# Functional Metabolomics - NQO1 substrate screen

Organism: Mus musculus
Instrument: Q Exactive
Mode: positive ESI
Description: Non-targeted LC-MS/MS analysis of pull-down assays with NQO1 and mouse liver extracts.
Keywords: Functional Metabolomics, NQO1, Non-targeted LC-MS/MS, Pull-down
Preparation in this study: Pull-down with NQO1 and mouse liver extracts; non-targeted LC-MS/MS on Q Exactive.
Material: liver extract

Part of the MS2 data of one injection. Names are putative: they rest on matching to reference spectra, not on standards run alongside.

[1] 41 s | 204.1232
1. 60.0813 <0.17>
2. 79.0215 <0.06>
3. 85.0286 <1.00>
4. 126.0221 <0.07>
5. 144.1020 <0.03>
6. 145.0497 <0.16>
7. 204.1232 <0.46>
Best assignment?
The ion is C9H18NO4+. Likely class: Carboxylic acids and derivatives. Estimated probability 1.00.
Peak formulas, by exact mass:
m/z 60.0813 C3H10N+
m/z 85.0286 C4H5O2+
m/z 145.0497 C6H9O4+
m/z 204.1232 C9H18NO4+ (precursor)

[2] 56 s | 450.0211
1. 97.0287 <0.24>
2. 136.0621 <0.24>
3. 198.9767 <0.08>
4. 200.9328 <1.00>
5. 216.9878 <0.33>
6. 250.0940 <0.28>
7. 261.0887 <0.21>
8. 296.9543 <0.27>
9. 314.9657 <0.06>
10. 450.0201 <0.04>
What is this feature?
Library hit: Adenosine 5'-diphosphate; C10H15N5O10P2; [M+Na]+; Nc1ncnc2c1ncn2C1OC(COP(=O)(O)OP(=O)(O)O)C(O)C1O. Stereochemistry is not determined. Class: Nucleosides, nucleotides, and analogues / Purine nucleotides.
Peak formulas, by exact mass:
m/z 97.0287 C5H5O2+
m/z 136.0621 C5H6N5+ protonated adenine
m/z 198.9767 C5H5NaO5P+
m/z 216.9878 C5H7NaO6P+
m/z 450.0201 C10H15N5NaO10P2+ (precursor)

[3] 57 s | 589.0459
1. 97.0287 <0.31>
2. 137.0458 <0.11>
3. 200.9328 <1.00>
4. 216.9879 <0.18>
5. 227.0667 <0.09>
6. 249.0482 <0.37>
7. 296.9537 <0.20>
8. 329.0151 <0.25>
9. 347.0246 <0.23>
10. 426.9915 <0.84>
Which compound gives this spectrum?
C15H24N2O17P2, seen as [M+Na]+. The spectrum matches Uridine diphosphate glucose, O=c1ccn(C2OC(COP(=O)(O)OP(=O)(O)OC3OC(CO)C(O)C(O)C3O)C(O)C2O)c(=O)[nH]1 (MSI level 2). Isomers are not excluded. (Nucleosides, nucleotides, and analogues > Pyrimidine nucleotides).
Peak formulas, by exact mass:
m/z 97.0287 C5H5O2+
m/z 216.9879 C5H7NaO6P+
m/z 227.0667 C9H11N2O5+

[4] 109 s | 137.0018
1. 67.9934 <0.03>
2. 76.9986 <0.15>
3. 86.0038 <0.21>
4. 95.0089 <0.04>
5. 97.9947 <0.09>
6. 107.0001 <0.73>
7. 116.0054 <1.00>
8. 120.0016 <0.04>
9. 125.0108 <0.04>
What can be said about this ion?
No confident match or formula.

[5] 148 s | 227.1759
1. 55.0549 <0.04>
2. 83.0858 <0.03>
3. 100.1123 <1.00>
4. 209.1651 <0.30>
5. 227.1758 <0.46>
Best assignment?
The ion is C12H23N2O2+. Estimated probability 1.00.
Peak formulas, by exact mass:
m/z 100.1123 C6H14N+
m/z 209.1651 C12H21N2O+
m/z 227.1758 C12H23N2O2+ (precursor)

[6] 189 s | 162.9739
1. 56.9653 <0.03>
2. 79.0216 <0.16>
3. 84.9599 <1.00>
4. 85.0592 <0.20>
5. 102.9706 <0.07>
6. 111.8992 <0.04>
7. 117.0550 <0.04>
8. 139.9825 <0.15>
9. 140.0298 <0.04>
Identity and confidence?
Unassigned.

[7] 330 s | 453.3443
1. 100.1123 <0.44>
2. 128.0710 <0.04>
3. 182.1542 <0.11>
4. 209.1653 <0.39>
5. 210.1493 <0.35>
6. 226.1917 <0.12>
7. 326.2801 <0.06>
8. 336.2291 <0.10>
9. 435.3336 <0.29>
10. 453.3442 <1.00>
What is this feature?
The ion is C24H45N4O4+. Likely class: Lactams. Estimated probability 1.00.
Peak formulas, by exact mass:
m/z 100.1123 C6H14N+
m/z 128.0710 C6H10NO2+
m/z 182.1542 C11H20NO+
m/z 209.1653 C12H21N2O+
m/z 210.1493 C12H20NO2+
m/z 226.1917 C12H24N3O+
m/z 326.2801 C18H36N3O2+
m/z 336.2291 C18H30N3O3+
m/z 435.3336 C24H43N4O3+
m/z 453.3442 C24H45N4O4+ (precursor)

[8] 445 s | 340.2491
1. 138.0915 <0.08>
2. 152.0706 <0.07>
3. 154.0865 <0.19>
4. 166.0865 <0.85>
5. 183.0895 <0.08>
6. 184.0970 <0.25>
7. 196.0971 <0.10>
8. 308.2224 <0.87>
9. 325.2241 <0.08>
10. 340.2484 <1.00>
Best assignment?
C19H34NO4+; most likely C19H33NO4 as [M+H]+. No structure assigned. Estimated probability 0.98.
Ranked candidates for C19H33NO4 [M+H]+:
COc1c(N)c(CCCCCCCCCCO)c(C)c(O)c1OC (in silico) (15%)
something else (85%)
Peak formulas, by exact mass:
m/z 138.0915 C8H12NO+
m/z 152.0706 C8H10NO2+
m/z 154.0865 C8H12NO2+
m/z 166.0865 C9H12NO2+
m/z 184.0970 C9H14NO3+
m/z 196.0971 C10H14NO3+
m/z 308.2224 C18H30NO3+
m/z 340.2484 C19H34NO4+ (precursor)

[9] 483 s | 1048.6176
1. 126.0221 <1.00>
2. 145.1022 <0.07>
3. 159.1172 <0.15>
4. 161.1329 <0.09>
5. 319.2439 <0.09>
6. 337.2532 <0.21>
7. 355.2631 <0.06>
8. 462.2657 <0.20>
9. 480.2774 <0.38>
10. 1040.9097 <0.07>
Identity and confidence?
The ion is C52H94N3O14S2+. This ion alone may not settle the call. Estimated probability 0.98.
Peak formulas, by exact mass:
m/z 126.0221 C2H8NO3S+
m/z 145.1022 C11H13+
m/z 159.1172 C12H15+
m/z 161.1329 C12H17+
m/z 355.2631 C24H35O2+

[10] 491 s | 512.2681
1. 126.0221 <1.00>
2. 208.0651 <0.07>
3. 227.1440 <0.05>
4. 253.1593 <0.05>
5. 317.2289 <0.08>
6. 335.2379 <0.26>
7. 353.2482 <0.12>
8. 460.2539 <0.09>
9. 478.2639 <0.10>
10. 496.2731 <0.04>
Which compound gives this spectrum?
The ion is C26H42NO7S+. Likely class: Steroids and steroid derivatives. Estimated probability 0.94.
Peak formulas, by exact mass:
m/z 126.0221 C2H8NO3S+
m/z 208.0651 C7H14NO4S+
m/z 227.1440 C16H19O+
m/z 253.1593 C18H21O+
m/z 335.2379 C24H31O+
m/z 353.2482 C24H33O2+

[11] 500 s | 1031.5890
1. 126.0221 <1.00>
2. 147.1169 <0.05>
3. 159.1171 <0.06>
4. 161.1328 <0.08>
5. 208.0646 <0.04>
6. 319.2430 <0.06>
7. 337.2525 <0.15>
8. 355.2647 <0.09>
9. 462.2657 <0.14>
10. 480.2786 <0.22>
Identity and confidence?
The ion is C52H91N2O14S2+. Likely class: Steroids and steroid derivatives. Estimated probability 1.00.
Ranked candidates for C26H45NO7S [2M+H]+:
taurohyocholic acid, CC(CCC(=O)NCCS(=O)(=O)O)C1CCC2C3C(O)C(O)C4CC(O)CCC4(C)C3CCC12C (30%)
something else (70%)
Peak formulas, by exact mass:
m/z 126.0221 C2H8NO3S+
m/z 147.1169 C11H15+
m/z 159.1171 C12H15+
m/z 161.1328 C12H17+
m/z 208.0646 C7H14NO4S+
m/z 355.2647 C24H35O2+
m/z 462.2657 C29H36NO4+
m/z 480.2786 C26H42NO5S+

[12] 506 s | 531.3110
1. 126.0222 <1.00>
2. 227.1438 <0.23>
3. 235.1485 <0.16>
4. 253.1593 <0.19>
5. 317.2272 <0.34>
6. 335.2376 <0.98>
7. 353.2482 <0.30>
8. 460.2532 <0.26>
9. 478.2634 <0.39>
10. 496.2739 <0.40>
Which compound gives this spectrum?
Best ion formula, uncertain: C26H47N2O7S+. Likely class: Steroids and steroid derivatives. Estimated probability 0.67.
Ranked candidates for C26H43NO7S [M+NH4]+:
CC(CCC(=O)NCCS(=O)(=O)O)C1CCC2C3C(=O)C(O)C4CC(O)CCC4(C)C3CCC12C (in silico) (14%)
something else (86%)
Peak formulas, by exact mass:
m/z 126.0222 C2H8NO3S+
m/z 227.1438 C16H19O+
m/z 460.2532 C26H38NO4S+
m/z 478.2634 C26H40NO5S+
m/z 496.2739 C26H42NO6S+

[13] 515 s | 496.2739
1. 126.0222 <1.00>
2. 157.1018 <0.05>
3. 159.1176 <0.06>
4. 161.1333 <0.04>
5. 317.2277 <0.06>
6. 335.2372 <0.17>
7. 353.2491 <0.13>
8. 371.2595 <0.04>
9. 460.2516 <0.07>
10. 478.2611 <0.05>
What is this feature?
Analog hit: taurohyocholic acid | CC(CCC(=O)NCCS(=O)(=O)O)C1CCC2C3C(O)C(O)C4CC(O)CCC4(C)C3CCC12C | [M+H-H2O]+ | delta -2.0157 | -H2. (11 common, 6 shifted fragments) That gives C26H42NO6S+. The scaffold is a hypothesis.
Peak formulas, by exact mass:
m/z 126.0222 C2H8NO3S+
m/z 157.1018 C12H13+
m/z 159.1176 C12H15+
m/z 161.1333 C12H17+
m/z 317.2277 C24H29+
m/z 335.2372 C24H31O+
m/z 353.2491 C24H33O2+
m/z 460.2516 C26H38NO4S+
m/z 478.2611 C26H40NO5S+

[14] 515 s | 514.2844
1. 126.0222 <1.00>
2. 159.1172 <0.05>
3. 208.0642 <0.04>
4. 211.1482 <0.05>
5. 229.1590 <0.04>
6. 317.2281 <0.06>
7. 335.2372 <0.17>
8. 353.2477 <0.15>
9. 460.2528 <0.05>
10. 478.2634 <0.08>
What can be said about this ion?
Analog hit: taurohyocholic acid | CC(CCC(=O)NCCS(=O)(=O)O)C1CCC2C3C(O)C(O)C4CC(O)CCC4(C)C3CCC12C | [M+H-H2O]+ | delta +15.9949 | +O. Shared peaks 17, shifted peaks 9. That gives C26H44NO7S+. Reads as an extra oxygen (hydroxylated or oxidized form). The link is tentative.
Peak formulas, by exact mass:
m/z 126.0222 C2H8NO3S+
m/z 159.1172 C12H15+
m/z 208.0642 C7H14NO4S+
m/z 211.1482 C16H19+
m/z 229.1590 C16H21O+
m/z 335.2372 C24H31O+
m/z 353.2477 C24H33O2+
m/z 478.2634 C26H40NO5S+

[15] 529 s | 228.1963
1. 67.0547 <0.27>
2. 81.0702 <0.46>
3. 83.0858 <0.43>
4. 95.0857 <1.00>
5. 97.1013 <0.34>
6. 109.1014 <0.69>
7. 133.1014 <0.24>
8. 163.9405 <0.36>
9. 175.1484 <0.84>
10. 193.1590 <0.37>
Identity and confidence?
The ion is C13H26NO2+. Likely class: Fatty Acyls. Estimated probability 1.00.
Peak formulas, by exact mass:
m/z 67.0547 C5H7+
m/z 81.0702 C6H9+
m/z 83.0858 C6H11+
m/z 95.0857 C7H11+
m/z 97.1013 C7H13+
m/z 109.1014 C8H13+
m/z 133.1014 C10H13+
m/z 175.1484 C13H19+
m/z 193.1590 C13H21O+

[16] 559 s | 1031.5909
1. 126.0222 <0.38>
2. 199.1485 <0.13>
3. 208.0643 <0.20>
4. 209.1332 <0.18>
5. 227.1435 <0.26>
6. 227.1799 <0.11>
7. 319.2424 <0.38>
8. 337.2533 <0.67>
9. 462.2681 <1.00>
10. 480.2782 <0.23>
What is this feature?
The ion is C52H91N2O14S2+. Estimated probability 1.00.
Ranked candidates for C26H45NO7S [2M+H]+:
Taurocholic acid, CC(CCC(=O)NCCS(=O)(=O)O)C1CCC2C3C(O)CC4CC(O)CCC4(C)C3CC(O)C12C (30%)
something else (70%)
Peak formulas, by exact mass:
m/z 126.0222 C2H8NO3S+
m/z 199.1485 C15H19+
m/z 208.0643 C7H14NO4S+
m/z 209.1332 C16H17+
m/z 227.1435 C16H19O+
m/z 227.1799 C17H23+
m/z 462.2681 C26H40NO4S+
m/z 480.2782 C26H42NO5S+

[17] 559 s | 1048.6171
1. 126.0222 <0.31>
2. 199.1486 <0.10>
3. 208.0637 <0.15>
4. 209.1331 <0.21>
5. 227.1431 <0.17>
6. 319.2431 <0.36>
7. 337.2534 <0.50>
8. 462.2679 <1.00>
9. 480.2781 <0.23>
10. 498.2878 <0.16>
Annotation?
The ion is C52H94N3O14S2+. This ion alone may not settle the call. Estimated probability 0.97.
Peak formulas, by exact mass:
m/z 126.0222 C2H8NO3S+
m/z 199.1486 C15H19+
m/z 208.0637 C7H14NO4S+
m/z 227.1431 C16H19O+
m/z 480.2781 C26H42NO5S+

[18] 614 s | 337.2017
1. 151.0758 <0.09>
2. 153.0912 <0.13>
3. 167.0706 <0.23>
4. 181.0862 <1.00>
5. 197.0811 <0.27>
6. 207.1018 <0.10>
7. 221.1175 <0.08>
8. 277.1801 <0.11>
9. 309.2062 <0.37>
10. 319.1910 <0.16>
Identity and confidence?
The ion is C19H29O5+. Estimated probability 0.99.
Peak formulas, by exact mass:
m/z 151.0758 C9H11O2+
m/z 153.0912 C9H13O2+
m/z 167.0706 C9H11O3+
m/z 181.0862 C10H13O3+
m/z 197.0811 C10H13O4+
m/z 207.1018 C12H15O3+
m/z 221.1175 C13H17O3+
m/z 277.1801 C17H25O3+
m/z 309.2062 C18H29O4+
m/z 319.1910 C19H27O4+

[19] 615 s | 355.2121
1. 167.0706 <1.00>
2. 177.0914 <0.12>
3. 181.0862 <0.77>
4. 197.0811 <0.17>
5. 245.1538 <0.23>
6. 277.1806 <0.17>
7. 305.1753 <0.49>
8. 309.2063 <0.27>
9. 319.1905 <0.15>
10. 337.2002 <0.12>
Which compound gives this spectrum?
The ion is C19H31O6+. Estimated probability 1.00.
Peak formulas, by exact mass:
m/z 167.0706 C9H11O3+
m/z 177.0914 C11H13O2+
m/z 181.0862 C10H13O3+
m/z 197.0811 C10H13O4+
m/z 245.1538 C16H21O2+
m/z 277.1806 C17H25O3+
m/z 305.1753 C18H25O4+
m/z 309.2063 C18H29O4+
m/z 319.1905 C19H27O4+
m/z 337.2002 C19H29O5+

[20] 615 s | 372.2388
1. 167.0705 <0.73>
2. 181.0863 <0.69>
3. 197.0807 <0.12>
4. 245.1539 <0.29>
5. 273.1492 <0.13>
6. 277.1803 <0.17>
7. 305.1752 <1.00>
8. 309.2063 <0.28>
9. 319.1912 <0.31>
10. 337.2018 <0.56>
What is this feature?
C19H34NO6+; most likely C19H30O6 as [M+NH4]+. No structure assigned. Estimated probability 0.98.
Ranked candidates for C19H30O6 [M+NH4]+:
COc1c(O)c(C)c(CCCCCCCCCC(=O)O)c(O)c1OC (in silico) (11%)
something else (89%)
Peak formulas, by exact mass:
m/z 167.0705 C9H11O3+
m/z 181.0863 C10H13O3+
m/z 197.0807 C10H13O4+
m/z 245.1539 C16H21O2+
m/z 273.1492 C17H21O3+
m/z 277.1803 C17H25O3+
m/z 305.1752 C18H25O4+
m/z 309.2063 C18H29O4+
m/z 319.1912 C19H27O4+
m/z 337.2018 C19H29O5+

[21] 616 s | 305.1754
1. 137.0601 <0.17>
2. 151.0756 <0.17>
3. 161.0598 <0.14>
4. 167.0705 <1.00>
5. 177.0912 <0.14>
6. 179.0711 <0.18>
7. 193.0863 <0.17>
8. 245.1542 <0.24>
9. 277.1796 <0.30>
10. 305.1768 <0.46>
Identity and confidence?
The ion is C18H25O4+. Estimated probability 0.99.
Peak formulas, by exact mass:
m/z 137.0601 C8H9O2+
m/z 151.0756 C9H11O2+
m/z 161.0598 C10H9O2+
m/z 167.0705 C9H11O3+
m/z 177.0912 C11H13O2+
m/z 179.0711 C10H11O3+
m/z 193.0863 C11H13O3+
m/z 245.1542 C16H21O2+
m/z 277.1796 C17H25O3+
m/z 305.1768 C18H25O4+ (precursor)

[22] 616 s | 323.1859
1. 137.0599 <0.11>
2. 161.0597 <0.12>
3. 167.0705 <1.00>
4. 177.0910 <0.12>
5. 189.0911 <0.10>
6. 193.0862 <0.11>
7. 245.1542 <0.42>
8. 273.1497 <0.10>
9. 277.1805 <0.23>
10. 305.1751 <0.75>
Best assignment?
The ion is C18H27O5+. Estimated probability 1.00.
Peak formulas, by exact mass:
m/z 137.0599 C8H9O2+
m/z 161.0597 C10H9O2+
m/z 167.0705 C9H11O3+
m/z 177.0910 C11H13O2+
m/z 189.0911 C12H13O2+
m/z 193.0862 C11H13O3+
m/z 245.1542 C16H21O2+
m/z 273.1497 C17H21O3+
m/z 277.1805 C17H25O3+
m/z 305.1751 C18H25O4+

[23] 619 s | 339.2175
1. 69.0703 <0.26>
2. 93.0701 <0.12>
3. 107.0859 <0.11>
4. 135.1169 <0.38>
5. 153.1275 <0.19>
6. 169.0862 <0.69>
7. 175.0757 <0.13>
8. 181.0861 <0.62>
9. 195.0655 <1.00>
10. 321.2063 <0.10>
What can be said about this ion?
The ion is C19H31O5+. Estimated probability 0.99.
Peak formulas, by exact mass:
m/z 69.0703 C5H9+
m/z 93.0701 C7H9+
m/z 107.0859 C8H11+
m/z 135.1169 C10H15+
m/z 153.1275 C10H17O+
m/z 169.0862 C9H13O3+
m/z 175.0757 C11H11O2+
m/z 181.0861 C10H13O3+
m/z 195.0655 C10H11O4+
m/z 321.2063 C19H29O4+

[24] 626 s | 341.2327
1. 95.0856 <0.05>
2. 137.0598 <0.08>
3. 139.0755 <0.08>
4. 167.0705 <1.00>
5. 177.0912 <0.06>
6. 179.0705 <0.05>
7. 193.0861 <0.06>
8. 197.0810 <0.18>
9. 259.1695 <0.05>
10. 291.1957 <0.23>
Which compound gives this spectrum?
C19H33O5+; most likely C19H32O5 as [M+H]+. No structure assigned. Estimated probability 0.99.
Ranked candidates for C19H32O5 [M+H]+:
COc1c(O)c(C)c(CCCCCCCCCCO)c(O)c1OC (23%)
COC1C(=O)C(C)=CC(=O)C1(CCCCCCCCCCO)OC (6%)
COc1cc(O)c(OC)c(CCCCCCCCCCCO)c1O (in silico) (4%)
something else (67%)
Peak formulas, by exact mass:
m/z 95.0856 C7H11+
m/z 137.0598 C8H9O2+
m/z 139.0755 C8H11O2+
m/z 167.0705 C9H11O3+
m/z 177.0912 C11H13O2+
m/z 179.0705 C10H11O3+
m/z 197.0810 C10H13O4+
m/z 259.1695 C17H23O2+
m/z 291.1957 C18H27O3+

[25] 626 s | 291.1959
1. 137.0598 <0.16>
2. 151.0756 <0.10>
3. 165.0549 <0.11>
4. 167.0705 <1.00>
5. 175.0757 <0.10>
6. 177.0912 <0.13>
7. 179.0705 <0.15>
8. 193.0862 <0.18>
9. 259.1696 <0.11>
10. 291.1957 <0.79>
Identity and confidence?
The ion is C18H27O3+. Estimated probability 1.00.
Peak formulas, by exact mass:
m/z 137.0598 C8H9O2+
m/z 151.0756 C9H11O2+
m/z 165.0549 C9H9O3+
m/z 167.0705 C9H11O3+
m/z 175.0757 C11H11O2+
m/z 177.0912 C11H13O2+
m/z 179.0705 C10H11O3+
m/z 193.0862 C11H13O3+
m/z 259.1696 C17H23O2+
m/z 291.1957 C18H27O3+ (precursor)

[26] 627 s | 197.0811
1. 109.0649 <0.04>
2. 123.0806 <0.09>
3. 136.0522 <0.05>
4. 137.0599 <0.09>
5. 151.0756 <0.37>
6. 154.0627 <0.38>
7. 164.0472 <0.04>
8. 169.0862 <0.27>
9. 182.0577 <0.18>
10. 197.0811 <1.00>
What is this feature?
The ion is C10H13O4+. Estimated probability 1.00.
Peak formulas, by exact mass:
m/z 109.0649 C7H9O+
m/z 123.0806 C8H11O+
m/z 136.0522 C8H8O2+•
m/z 137.0599 C8H9O2+
m/z 151.0756 C9H11O2+
m/z 154.0627 C8H10O3+•
m/z 169.0862 C9H13O3+
m/z 182.0577 C9H10O4+•
m/z 197.0811 C10H13O4+ (precursor)

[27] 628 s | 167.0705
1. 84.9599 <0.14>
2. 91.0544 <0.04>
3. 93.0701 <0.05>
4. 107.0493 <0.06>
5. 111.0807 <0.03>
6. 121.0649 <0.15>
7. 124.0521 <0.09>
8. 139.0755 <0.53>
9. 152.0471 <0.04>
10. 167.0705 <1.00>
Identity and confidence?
The ion is C9H11O3+. Estimated probability 1.00.
Peak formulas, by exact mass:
m/z 91.0544 C7H7+
m/z 93.0701 C7H9+
m/z 107.0493 C7H7O+
m/z 111.0807 C7H11O+
m/z 121.0649 C8H9O+
m/z 124.0521 C7H8O2+•
m/z 139.0755 C8H11O2+
m/z 167.0705 C9H11O3+ (precursor)

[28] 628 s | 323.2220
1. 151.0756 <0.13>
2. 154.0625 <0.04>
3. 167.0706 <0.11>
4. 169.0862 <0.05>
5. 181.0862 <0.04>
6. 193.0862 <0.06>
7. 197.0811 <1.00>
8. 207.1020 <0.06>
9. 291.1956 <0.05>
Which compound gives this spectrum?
[M+H]+ of C19H30O4: decylubiquinone, CCCCCCCCCCC1=C(C)C(=O)C(OC)=C(OC)C1=O, or an isomer much like it. Likely class: Prenol lipids. Estimated probability 0.92.
Ranked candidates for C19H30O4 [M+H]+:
decylubiquinone, CCCCCCCCCCC1=C(C)C(=O)C(OC)=C(OC)C1=O (92%)
something else (8%)
Peak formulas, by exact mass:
m/z 151.0756 C9H11O2+
m/z 167.0706 C9H11O3+
m/z 169.0862 C9H13O3+
m/z 193.0862 C11H13O3+
m/z 197.0811 C10H13O4+
m/z 207.1020 C12H15O3+
m/z 291.1956 C18H27O3+

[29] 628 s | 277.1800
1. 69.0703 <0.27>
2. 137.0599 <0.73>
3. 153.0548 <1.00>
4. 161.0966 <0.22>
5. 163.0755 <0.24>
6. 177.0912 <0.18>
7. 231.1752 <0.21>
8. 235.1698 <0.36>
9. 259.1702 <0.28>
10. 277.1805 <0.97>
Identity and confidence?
The ion is C17H25O3+. Estimated probability 0.99.
Peak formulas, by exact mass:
m/z 69.0703 C5H9+
m/z 137.0599 C8H9O2+
m/z 153.0548 C8H9O3+
m/z 161.0966 C11H13O+
m/z 163.0755 C10H11O2+
m/z 177.0912 C11H13O2+
m/z 231.1752 C16H23O+
m/z 235.1698 C15H23O2+
m/z 259.1702 C17H23O2+
m/z 277.1805 C17H25O3+ (precursor)

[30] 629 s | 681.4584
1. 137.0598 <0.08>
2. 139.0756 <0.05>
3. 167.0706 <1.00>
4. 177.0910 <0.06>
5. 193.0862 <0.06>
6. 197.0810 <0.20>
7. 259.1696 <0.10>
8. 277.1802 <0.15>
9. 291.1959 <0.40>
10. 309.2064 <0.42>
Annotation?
The ion is C38H65O10+. Estimated probability 0.95.
Ranked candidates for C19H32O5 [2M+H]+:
COc1c(O)c(C)c(CCCCCCCCCCO)c(O)c1OC (23%)
COC1C(=O)C(C)=CC(=O)C1(CCCCCCCCCCO)OC (8%)
COC1(OC)CC(=O)C(CCCCCCCCCCO)=C(C)C1=O (5%)
something else (64%)
Peak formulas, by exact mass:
m/z 137.0598 C8H9O2+
m/z 139.0756 C8H11O2+
m/z 167.0706 C9H11O3+
m/z 177.0910 C11H13O2+
m/z 193.0862 C11H13O3+
m/z 197.0810 C10H13O4+
m/z 259.1696 C17H23O2+
m/z 277.1802 C17H25O3+
m/z 291.1959 C18H27O3+
m/z 309.2064 C18H29O4+
